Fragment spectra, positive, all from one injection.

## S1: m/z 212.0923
69.0340  66 C4H5O+ (C6H9NO3 lost)
70.0656  109 C4H8N+ (C6H6O4 lost)
72.0812  56 C4H10N+ (C6H4O4 lost)
81.0340  56 C5H5O+ (C5H9NO3 lost)
84.0447  66 C4H6NO+ (C6H8O3 lost)
85.0286  49 C4H5O2+ (C6H9NO2 lost)
86.0603  79 C4H8NO+ (C6H6O3 lost)
86.0967  70
88.0759  434 C4H10NO+ (C6H4O3 lost)
89.0599  102 C4H9O2+ (C6H5NO2 lost)
95.0858  47 C7H11+ (C3H3NO4 lost)
100.0760  172 C5H10NO+ (C5H4O3 lost)
103.0394  59 C4H7O3+ (C6H7NO lost)
107.0856  55 C8H11+ (C2H3NO4 lost)
108.0445  53 C6H6NO+ (C4H8O3 lost)
109.0286  61 C6H5O2+ (C4H9NO2 lost)
109.0651  89 C7H9O+ (C3H5NO3 lost)
114.0553  83 C5H8NO2+ (C5H6O2 lost)
126.0555  104 C6H8NO2+ (C4H6O2 lost)
138.0918  999 C8H12NO+ (C2H2O3 lost)
139.0952  73
140.0718  56 C7H10NO2+ (C3H4O2 lost)
149.0968  73
152.0710  114 C8H10NO2+ (C2H4O2 lost)
166.0865  598 C9H12NO2+ (CH2O2 lost)
167.0707  53 C9H11O3+ (CH3NO lost)
167.0822  60
168.0656  117 C8H10NO3+ (C2H4O lost)
168.1025  84 C9H14NO2+ (CO2 lost)
178.0869  53
184.0974  772 C9H14NO3+ (CO lost)
193.9312  171
194.0822  67 C10H12NO3+ (H2O lost)
195.1025  67
196.0976  95
212.0920  337 precursor
Identity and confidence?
Ion formula C10H14NO4+; adduct and structure open. Likely class: Carboxylic acids and derivatives. Estimated probability 1.00. It comes off at 50 s.

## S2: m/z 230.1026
70.0655  41 C4H8N+ (C6H8O5 lost)
72.0811  247 C4H10N+ (C6H6O5 lost)
86.0965  667 C5H12N+ (C5H4O5 lost)
100.0758  96 C5H10NO+ (C5H6O4 lost)
116.0708  308 C5H10NO2+ (C5H6O3 lost)
138.0917  500 C8H12NO+ (C2H4O4 lost)
139.0950  47
166.0865  416 C9H12NO2+ (CH2O2 + H2O lost)
184.0972  999 C9H14NO3+ (CH2O2 lost)
185.1007  106
212.0921  411 C10H14NO4+ (H2O lost)
213.0955  52
Which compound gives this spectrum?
Ion formula C10H16NO5+; adduct and structure open. Likely class: Carboxylic acids and derivatives. Estimated probability 1.00. It comes off at 53 s.

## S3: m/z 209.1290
55.0547  77 C4H7+ (C7H10N2O2 lost)
59.0496  72 C3H7O+ (C8H10N2O lost)
70.0655  106 C4H8N+ (C7H9NO2 lost)
87.0441  338 C4H7O2+ (C7H10N2 lost)
91.8899  70
95.0856  95 C7H11+ (C4H6N2O2 lost)
96.0445  269 C5H6NO+ (C6H11NO lost)
97.8864  65
107.0493  209 C7H7O+ (C4H10N2O lost)
107.0860  92 C8H11+ (C3H6N2O2 lost)
110.0602  216 C6H8NO+ (C5H9NO lost)
111.0917  81 C6H11N2+ (C5H6O2 lost)
120.0810  97 C8H10N+ (C3H7NO2 lost)
130.1553  79
133.0652  85 C9H9O+ (C2H8N2O lost)
135.0807  71 C9H11O+ (C2H6N2O lost)
137.0961  93 C9H13O+ (C2H4N2O lost)
138.0552  78 C7H8NO2+ (C4H9N lost)
151.0393  84
164.0709  303 C9H10NO2+ (C2H7N lost)
164.1071  215 C10H14NO+ (CH3NO lost)
165.1027  67 C9H13N2O+ (C2H4O lost)
168.1025  126 C9H14NO2+ (C2H3N lost)
169.0608  77
175.0971  111
187.9175  108
191.1186  147 C11H15N2O+ (H2O lost)
192.1026  537 C11H14NO2+ (NH3 lost)
193.0502  73
209.1288  999 precursor
What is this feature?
Ion formula C11H17N2O2+; adduct and structure open. Estimated probability 0.97. It comes off at 56 s.

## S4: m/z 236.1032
84.0444  34 C4H6NO+ (C7H8N2O2 lost)
87.0442  85 C4H7O2+ (C7H7N3O lost)
90.9767  55
114.0552  98 C5H8NO2+ (C6H6N2O lost)
115.0391  54 C5H7O3+ (C6H7N3 lost)
120.0811  121 C8H10N+ (C3H4N2O3 lost)
123.0442  60 C7H7O2+ (C4H7N3O lost)
137.1078  117 C8H13N2+ (C3HNO3 lost)
142.0501  192 C6H8NO3+ (C5H6N2 lost)
148.0757  29 C9H10NO+ (C2H4N2O2 lost)
150.0663  68 C7H8N3O+ (C4H6O2 lost)
164.0708  50 C9H10NO2+ (C2H4N2O lost)
166.0863  153 C9H12NO2+ (C2H2N2O lost)
192.0659  424 C10H10NO3+ (CH4N2 lost)
213.9233  70
218.0926  680 C11H12N3O2+ (H2O lost)
219.0959  101
236.1030  999 precursor
What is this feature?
C11H14N3O3+; most likely C11H13N3O3 as [M+H]+. No structure assigned. Estimated probability 0.72. It comes off at 59 s.
Structure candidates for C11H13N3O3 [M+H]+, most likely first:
- 4-[(2-oxo-1,3-dihydrobenzimidazol-5-yl)amino]butanoic acid, O=C(O)CCCNc1ccc2[nH]c(=O)[nH]c2c1 (0.17)
- other (0.83)

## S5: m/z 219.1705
90.9767  79
100.0758  999 C5H10NO+ (C5H13NO2 lost)
101.0794  49
172.9530  47
174.1128  160 C8H16NO3+ (C2H7N lost)
175.0875  41
192.0662  110
What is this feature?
Ion formula C10H23N2O3+; adduct and structure open. Estimated probability 0.99. It comes off at 60 s.

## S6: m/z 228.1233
55.0548  98 C4H7+ (C7H11NO4 lost)
70.0655  131 C4H8N+ (C7H10O4 lost)
82.0653  72 C5H8N+ (C6H10O4 lost)
83.0493  47 C5H7O+ (C6H11NO3 lost)
86.0966  652 C5H12N+ (C6H6O4 lost)
100.0758  195 C5H10NO+ (C6H8O3 lost)
100.1122  270 C6H14N+ (C5H4O4 lost)
101.0598  163 C5H9O2+ (C6H9NO2 lost)
111.0443  55 C6H7O2+ (C5H11NO2 lost)
116.0708  999 C5H10NO2+ (C6H8O2 lost)
128.0708  128 C6H10NO2+ (C5H8O2 lost)
136.0763  79 C8H10NO+ (C3H8O3 lost)
138.1281  46 C9H16N+ (C2H2O4 lost)
140.1073  162 C8H14NO+ (C3H4O3 lost)
152.0708  94 C8H10NO2+ (C3H8O2 lost)
163.9404  48
164.1074  158 C10H14NO+ (CH2O2 + H2O lost)
166.0867  55 C9H12NO2+ (C2H6O2 lost)
168.0659  66 C8H10NO3+ (C3H8O lost)
168.1022  171 C9H14NO2+ (C2H4O2 lost)
182.0816  64 C9H12NO3+ (C2H6O lost)
182.1180  178 C10H16NO2+ (CH2O2 lost)
184.0971  59 C9H14NO3+ (C2H4O lost)
184.1336  123 C10H18NO2+ (CO2 lost)
192.1025  148 C11H14NO2+ (2 H2O lost)
209.1652  79
210.1128  872 C11H16NO3+ (H2O lost)
211.1163  120
228.1234  71 precursor
What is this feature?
Ion formula C11H18NO4+; adduct and structure open. Estimated probability 1.00. It comes off at 60 s.

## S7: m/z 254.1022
55.0548  362 C4H7+ (C8H9NO5 lost)
59.0496  80 C3H7O+ (C9H9NO4 lost)
70.9301  62
79.9374  70
87.0443  212 C4H7O2+ (C8H9NO3 lost)
90.9769  84
91.8898  78
100.0760  134 C5H10NO+ (C7H6O4 lost)
101.0598  387 C5H9O2+ (C7H7NO3 lost)
109.1016  84 C8H13+ (C4H3NO5 lost)
114.0558  67 C5H8NO2+ (C7H8O3 lost)
119.0855  70 C9H11+ (C3H5NO5 lost)
127.0396  80 C6H7O3+ (C6H9NO2 lost)
136.0765  234 C8H10NO+ (C4H6O4 lost)
140.0348  999 C6H6NO3+ (C6H10O2 lost)
145.0527  63
150.0553  103 C8H8NO2+ (C4H8O3 lost)
154.0502  964 C7H8NO3+ (C5H8O2 lost)
157.8195  78
158.1179  106
163.0761  82 C10H11O2+ (C2H5NO3 lost)
166.0872  105 C9H12NO2+ (C3H4O3 lost)
168.0660  69 C8H10NO3+ (C4H6O2 lost)
192.0662  110 C10H10NO3+ (C2H6O2 lost)
196.0611  489 C9H10NO4+ (C3H6O lost)
196.0791  76
208.0979  165 C11H14NO3+ (CH2O2 lost)
210.0767  119 C10H12NO4+ (C2H4O lost)
214.0718  304 C9H12NO5+ (C3H4 lost)
219.1025  78
227.1758  129
235.1451  182
236.1287  147
237.1128  99
238.0709  117 C11H12NO5+ (CH4 lost)
254.1026  406 precursor
What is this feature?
C12H16NO5+; most likely C12H15NO5 as [M+H]+. No structure assigned. Estimated probability 0.72. It comes off at 65 s.

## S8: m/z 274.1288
53.9197  46
55.0549  89 C4H7+
60.0478  54
69.8806  56
70.0656  61 C4H8N+
72.0813  74 C4H10N+
83.9291  57
86.0605  58 C4H8NO+ (C8H12O5 lost)
100.0760  68 C5H10NO+ (C7H10O5 lost)
101.0598  117 C5H9O2+ (C7H11NO4 lost)
109.0653  76 C7H9O+ (C5H11NO5 lost)
112.0761  105 C6H10NO+ (C6H10O5 lost)
122.9346  64
136.0764  60 C8H10NO+ (C4H10O5 lost)
156.0666  58 C7H10NO3+ (C5H10O3 lost)
156.1021  104 C8H14NO2+ (C4H6O4 lost)
169.8520  61
196.0976  147 C10H14NO3+ (C2H6O3 lost)
214.1081  123 C10H16NO4+ (C2H4O2 lost)
219.0574  85
238.1081  135 C12H16NO4+ (2 H2O lost)
256.1179  358 C12H18NO5+ (H2O lost)
274.1289  999 precursor
What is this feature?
Ion formula C12H20NO6+; adduct and structure open. Estimated probability 0.97. It comes off at 67 s.
Structure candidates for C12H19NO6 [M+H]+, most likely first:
- Mycosporine-GABA, COC1=C(NCCCC(=O)O)CC(O)(CO)CC1=O (0.16)
- other (0.84)

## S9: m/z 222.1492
55.0548  86 C4H7+ (C9H13NO2 lost)
58.0657  22 C3H8N+ (C10H12O2 lost)
73.0287  29 C3H5O2+ (C10H15N lost)
83.0494  22 C5H7O+ (C8H13NO lost)
93.0700  53 C7H9+ (C6H11NO2 lost)
101.0599  164 C5H9O2+ (C8H11N lost)
113.9638  54
119.0494  48 C8H7O+ (C5H13NO lost)
122.0967  497 C8H12N+ (C5H8O2 lost)
123.0809  32 C8H11O+ (C5H9NO lost)
123.1001  44
136.0761  67 C8H10NO+ (C5H10O lost)
137.9646  75
141.9590  116
149.0961  22 C10H13O+ (C3H7NO lost)
155.9749  152
156.9828  87
159.0803  29 C11H11O+ (C2H9NO lost)
159.9693  82
161.0964  22 C11H13O+ (C2H7NO lost)
163.0752  21 C10H11O2+ (C3H9N lost)
164.9303  43
165.0549  37
167.0707  30
172.7872  20
174.9937  43
176.1075  68 C11H14NO+ (C2H6O lost)
177.9570  97
178.1231  21 C11H16NO+ (C2H4O lost)
200.9729  140
204.1023  34
204.8739  22
222.1491  999 precursor
Annotation?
Ion formula C13H20NO2+; adduct and structure open. Estimated probability 0.98. It comes off at 73 s.

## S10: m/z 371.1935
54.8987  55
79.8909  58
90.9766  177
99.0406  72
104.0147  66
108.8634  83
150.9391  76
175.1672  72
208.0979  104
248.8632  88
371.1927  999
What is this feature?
Not annotated. It comes off at 75 s.

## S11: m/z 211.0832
50.9675  14
69.0702  17 C5H9+ (C3H2N4O3 lost)
70.0655  24 C4H8N+ (C4H3N3O3 lost)
72.0813  16
83.0603  22 C4H7N2+ (C4H4N2O3 lost)
85.0286  24 C4H5O2+ (C4H6N4O lost)
87.0441  31 C4H7O2+ (C4H4N4O lost)
88.0758  52
89.0598  40 C4H9O2+ (C4H2N4O lost)
95.0855  20
96.0445  140 C5H6NO+ (C3H5N3O2 lost)
107.0859  37
124.0760  19 C7H10NO+ (CHN3O2 lost)
126.0665  143 C5H8N3O+ (C3H3NO2 lost)
133.0860  30
137.0605  21
149.0601  49
149.0964  20
152.0703  21
153.0540  17
154.0614  272 C6H8N3O2+ (C2H3NO lost)
155.0649  31
166.0864  25
166.1223  25
167.1545  31
187.9170  28
187.9416  17
193.9307  76
195.1023  26
195.1235  18
196.0595  34 C7H8N4O3+•
205.9277  24
211.0830  999 precursor
What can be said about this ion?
C8H11N4O3+; most likely C8H10N4O3 as [M+H]+. No structure assigned. Estimated probability 0.94. It comes off at 81 s.
Structure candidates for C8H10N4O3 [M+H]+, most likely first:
- 1,3,7-trimethyluric acid, Cn1c(=O)c2c(nc(O)n2C)n(C)c1=O (0.40)
- 1,7,9-trimethyl-3H-purine-2,6,8-trione, Cn1c(=O)[nH]c2c(c1=O)n(C)c(=O)n2C (0.12)
- 1,3,9-trimethyluric acid, Cn1c(=O)c2[nH]c(=O)n(C)c2n(C)c1=O (0.10)
- other (0.38)

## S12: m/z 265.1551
101.0597  41 C5H9O2+ (C9H12N2O lost)
113.9641  85
118.0867  42 C5H12NO2+ (C9H9NO lost)
120.0811  999 C8H10N+ (C6H11NO3 lost)
121.0843  112
219.1501  41 C13H19N2O+ (CH2O2 lost)
265.1545  254 precursor
What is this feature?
C14H21N2O3+; most likely C14H20N2O3 as [M+H]+. No structure assigned. Likely class: Carboxylic acids and derivatives. Estimated probability 0.96. It comes off at 88 s.
Structure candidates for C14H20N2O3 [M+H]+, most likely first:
- Phenylalanylvaline, CC(C)C(NC(=O)C(N)Cc1ccccc1)C(=O)O (0.09)
- CC(C)C(NC(=O)CNCc1ccccc1)C(=O)O (0.05)
- other (0.86)

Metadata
Organism or sample type: Homo sapiens
MS platform: Q Exactive
Study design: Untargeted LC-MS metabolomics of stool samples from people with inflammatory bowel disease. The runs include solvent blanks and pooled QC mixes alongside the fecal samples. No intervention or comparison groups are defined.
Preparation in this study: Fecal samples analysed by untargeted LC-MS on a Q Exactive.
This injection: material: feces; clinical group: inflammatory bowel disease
Title: IBD Stool Samples Metabolomics
